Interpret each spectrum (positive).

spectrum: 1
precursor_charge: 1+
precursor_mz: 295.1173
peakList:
  55.0545: 13  # C4H7+
  67.0543: 13  # C5H7+
  81.0698: 56  # C6H9+
  95.0490: 27  # C6H7O+
  109.0647: 26  # C7H9O+
  123.0439: 100  # C7H7O2+
  127.0752: 65  # C7H11O2+
  151.0388: 18  # C8H7O3+
  169.0493: 31  # C8H9O4+
  177.0543: 50  # C10H9O3+
  205.0494: 13  # C11H9O4+ loss of C4H10O2
  217.0495: 15  # C12H9O4+ loss of C3H10O2
  233.0805: 28  # C13H13O4+ loss of C2H6O2
  235.0598: 15  # C12H11O5+ loss of C3H8O
  241.0857: 28  # C15H13O3+ loss of 3 H2O
  258.0839: 14
  259.0963: 59  # C15H15O4+ loss of 2 H2O
  277.1071: 42  # C15H17O5+ loss of H2O
Assignment: Ion C15H19O6+, likely [M+H]+ of C15H18O6; structure open. Retention 3.7 min.

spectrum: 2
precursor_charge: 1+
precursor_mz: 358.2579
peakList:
  67.0543: 3  # C5H7+
  81.0697: 3
  84.0807: 4  # C5H10N+
  85.0647: 5  # C5H9O+
  95.0490: 12  # C6H7O+
  101.0232: 11  # C4H5O3+
  102.0912: 4  # C5H12NO+
  111.0551: 5
  123.1166: 4  # C9H15+
  144.0653: 3
  145.0494: 5  # C6H9O4+
  184.1692: 3  # C11H22NO+
  201.1118: 12  # C10H17O4+
  218.1383: 18  # C10H20NO4+
  233.1169: 3
  258.1696: 81  # C13H24NO4+
  259.1730: 6
  358.2580: 100  # precursor
Assignment: Ion C19H36NO5+, likely [M+H]+ of C19H35NO5; structure open. Retention 3.7 min.
Ranked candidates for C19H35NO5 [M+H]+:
  CCCCOC(=O)CCC(=O)OCCN1C(C)(C)CC(O)CC1(C)C (in silico): 0.20
  CC(C)COC(=O)CCC(=O)OCCN1C(C)(C)CC(O)CC1(C)C (in silico): 0.03
  not listed: 0.77

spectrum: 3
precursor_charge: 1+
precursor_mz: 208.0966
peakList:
  55.0545: 32  # C4H7+
  71.0491: 7  # C4H7O+
  80.0493: 18  # C5H6N+
  81.0698: 33  # C6H9+
  83.0490: 19  # C5H7O+
  84.9595: 13
  101.0596: 67  # C5H9O2+
  108.0442: 100  # C6H6NO+
  120.0806: 40  # C8H10N+ loss of C3H4O3
  122.0598: 34  # C7H8NO+ loss of C4H6O2
  145.1008: 11
  148.0753: 17  # C9H10NO+ loss of C2H4O2
  150.0910: 22  # C9H12NO+ loss of C2H2O2
  161.0957: 7
  162.0907: 21  # C10H12NO+ loss of CH2O2
  163.1113: 8
  180.1015: 60  # C10H14NO2+ loss of CO
  208.0961: 36  # precursor
Assignment: The ion is C11H14NO3+. Retention 3.7 min.
Ranked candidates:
  5-[2-formyl-5-(hydroxymethyl)pyrrol-1-yl]pentanoic acid, O=Cc1ccc(CO)n1CCCCC(=O)O as [M+H-H2O]+ (in silico): 0.06
  CC(C)C1C(=O)OCc2ccc(C=O)n21 as [M+H]+: 0.06
  CC(CC(=O)O)Cn1c(C=O)ccc1CO as [M+H-H2O]+ (in silico): 0.03
  not listed: 0.85

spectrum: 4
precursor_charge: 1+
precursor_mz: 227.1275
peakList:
  85.0283: 16  # C4H5O2+
  85.0647: 5  # C5H9O+
  107.0854: 9  # C8H11+
  109.1011: 19  # C8H13+
  111.0439: 30  # C6H7O2+
  121.1009: 5  # C9H13+
  135.1167: 18  # C10H15+ loss of C2H4O4
  145.1010: 51  # C11H13+ loss of CH6O4
  149.0959: 7  # C10H13O+ loss of C2H6O3
  163.1115: 57  # C11H15O+ loss of CH2O2 + H2O
  164.1150: 4
  167.0699: 5  # C9H11O3+ loss of C3H8O
  173.0958: 6  # C12H13O+ loss of 3 H2O
  181.1220: 24  # C11H17O2+ loss of CH2O2
  191.1064: 100  # C12H15O2+ loss of 2 H2O
  192.1098: 7
  209.1170: 19  # C12H17O3+ loss of H2O
  227.1272: 30  # precursor
Assignment: The ion is C12H19O4+. Retention 3.7 min.

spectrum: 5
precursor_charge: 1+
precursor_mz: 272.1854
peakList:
  57.0701: 4  # C4H9+
  59.0493: 5  # C3H7O+
  81.0698: 14  # C6H9+
  90.0548: 11  # C3H8NO2+
  95.0854: 20  # C7H11+
  97.1011: 8  # C7H13+
  109.1011: 15  # C8H13+
  123.0802: 6  # C8H11O+
  123.1166: 7  # C9H15+
  124.0755: 7  # C7H10NO+
  137.1323: 100  # C10H17+
  138.1357: 6
  165.1272: 31  # C11H17O+
  184.0966: 9  # C9H14NO3+ loss of C5H12O
  194.1538: 4  # C12H20NO+ loss of C2H6O3
  236.1642: 4
  254.1748: 21  # C14H24NO3+ loss of H2O
  272.1855: 6  # precursor
Assignment: The ion is C14H26NO4+. Retention 3.7 min.

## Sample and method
Source given for the study: Alternaria
Mass spectrometer: Q Exactive
Time: 3 weeks
Method: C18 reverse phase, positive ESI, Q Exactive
Material: fungal culture extract
Extract: ethyl acetate
Study: Chemical and Genetic Fungal Diversity
Keywords: LCMS, ALTERNARIA
MassIVE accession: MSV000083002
